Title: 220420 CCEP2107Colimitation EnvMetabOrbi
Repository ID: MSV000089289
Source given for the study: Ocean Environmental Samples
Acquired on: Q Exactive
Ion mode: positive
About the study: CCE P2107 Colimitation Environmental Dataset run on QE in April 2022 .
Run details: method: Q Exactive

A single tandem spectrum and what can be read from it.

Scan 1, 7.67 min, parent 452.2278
435.2030 [55] <C23H31O8+>
417.1886 [93]
403.1755 [66] <C22H27O7+>
399.2182 [29]
399.1743 [43]
389.1982 [47]
385.1630 [65]
375.1824 [34]
371.1857 [46] <C22H27O5+>
367.1542 [33] <C22H23O5+>
357.1699 [60] <C21H25O5+>
353.1752 [25] <C22H25O4+>
343.1916 [25] <C21H27O4+>
339.1588 [42] <C21H23O4+>
329.1754 [29] <C20H25O4+>
325.1434 [31] <C20H21O4+>
311.1642 [39] <C20H23O3+>
297.1491 [26]
269.1537 [26] <C18H21O2+>
189.0910 [25] <C12H13O2+>
173.0810 [100] <C8H13O4+>
171.1166 [27] <C13H15+>
161.0963 [27] <C11H13O+>
155.0705 [99] <C8H11O3+>
145.1013 [27] <C11H13+>
137.0596 [29] <C8H9O2+>
135.0805 [30] <C9H11O+>
133.1011 [27]
127.0756 [26] <C7H11O2+>
119.0854 [29] <C9H11+>
109.0649 [31] <C7H9O+>
107.0855 [36] <C8H11+>
105.0700 [31] <C8H9+>
95.0856 [31] <C7H11+>
95.0492 [40] <C6H7O+>
93.0700 [31] <C7H9+>
ID: Ion C23H34NO8+, likely [M+NH4]+ of C23H30O8; structure open. Confidence 0.98.
